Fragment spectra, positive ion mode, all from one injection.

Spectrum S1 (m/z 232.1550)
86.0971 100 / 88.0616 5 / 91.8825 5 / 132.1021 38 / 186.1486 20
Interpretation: Ion formula C11H22NO4+; adduct and structure open. Likely class: Carboxylic acids and derivatives. Confidence 1.00. It comes off at 1521 s.
Peak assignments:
m/z 186.1486 C10H20NO2+ (CH2O2 lost)
m/z 132.1021 C6H14NO2+
m/z 86.0971 C5H12N+

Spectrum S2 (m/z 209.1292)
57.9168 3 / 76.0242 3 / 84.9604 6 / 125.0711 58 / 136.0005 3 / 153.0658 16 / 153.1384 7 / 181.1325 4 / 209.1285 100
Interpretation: Ion formula C11H17N2O2+; adduct and structure open. Confidence 0.97. It comes off at 1520 s.
Peak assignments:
m/z 209.1285 C11H17N2O2+ precursor
m/z 153.1384 C9H17N2+ (C2O2 lost)
m/z 153.0658 C7H9N2O2+ (C4H8 lost)
m/z 125.0711 C6H9N2O+ (C5H8O lost)

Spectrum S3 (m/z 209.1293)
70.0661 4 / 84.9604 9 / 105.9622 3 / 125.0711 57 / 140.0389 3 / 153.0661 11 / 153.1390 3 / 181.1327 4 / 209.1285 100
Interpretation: Ion formula C11H17N2O2+; adduct and structure open. Confidence 0.97. It comes off at 1519 s.
Peak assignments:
m/z 209.1285 C11H17N2O2+ precursor
m/z 153.1390 C9H17N2+ (C2O2 lost)
m/z 153.0661 C7H9N2O2+ (C4H8 lost)
m/z 125.0711 C6H9N2O+ (C5H8O lost)
m/z 70.0661 C4H8N+

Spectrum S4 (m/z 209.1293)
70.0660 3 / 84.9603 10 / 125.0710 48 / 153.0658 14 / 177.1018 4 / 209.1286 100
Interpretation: Ion formula C11H17N2O2+; adduct and structure open. Confidence 0.99. It comes off at 1513 s.
Peak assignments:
m/z 209.1286 C11H17N2O2+ precursor
m/z 177.1018 C10H13N2O+ (CH4O lost)
m/z 153.0658 C7H9N2O2+ (C4H8 lost)
m/z 125.0710 C6H9N2O+ (C5H8O lost)
m/z 70.0660 C4H8N+

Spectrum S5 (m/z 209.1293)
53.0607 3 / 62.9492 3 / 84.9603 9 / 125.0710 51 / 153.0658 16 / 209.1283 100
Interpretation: Ion formula C11H17N2O2+; adduct and structure open. Confidence 0.99. It comes off at 1518 s.
Peak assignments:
m/z 209.1283 C11H17N2O2+ precursor
m/z 153.0658 C7H9N2O2+ (C4H8 lost)
m/z 125.0710 C6H9N2O+ (C5H8O lost)

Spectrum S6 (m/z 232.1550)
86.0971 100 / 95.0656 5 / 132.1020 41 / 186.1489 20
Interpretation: Ion formula C11H22NO4+; adduct and structure open. Likely class: Carboxylic acids and derivatives. Confidence 1.00. It comes off at 1522 s.
Peak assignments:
m/z 186.1489 C10H20NO2+ (CH2O2 lost)
m/z 132.1020 C6H14NO2+
m/z 86.0971 C5H12N+

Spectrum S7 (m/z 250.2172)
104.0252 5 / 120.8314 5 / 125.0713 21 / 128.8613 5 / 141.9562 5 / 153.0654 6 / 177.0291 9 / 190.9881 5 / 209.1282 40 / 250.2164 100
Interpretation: Unknown. It comes off at 1518 s.

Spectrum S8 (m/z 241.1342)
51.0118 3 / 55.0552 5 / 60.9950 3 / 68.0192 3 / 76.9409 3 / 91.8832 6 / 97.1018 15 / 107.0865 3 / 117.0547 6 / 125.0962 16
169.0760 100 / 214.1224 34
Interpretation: Ion formula C15H17N2O+; adduct and structure open. Confidence 1.00. It comes off at 1522 s.
Peak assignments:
m/z 214.1224 C14H16NO+ (HCN lost)
m/z 169.0760 C11H9N2+ (C4H8O lost)
m/z 125.0962 C8H13O+
m/z 97.1018 C7H13+
m/z 55.0552 C4H7+

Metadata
Organism: Streptomyces coelicolor
Acquired on: Diones UltiMate 3000
Preparation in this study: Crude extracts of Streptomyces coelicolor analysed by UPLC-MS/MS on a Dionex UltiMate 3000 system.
Title: Streptomyces data August 2019
Keywords: Streptomyces
Accession: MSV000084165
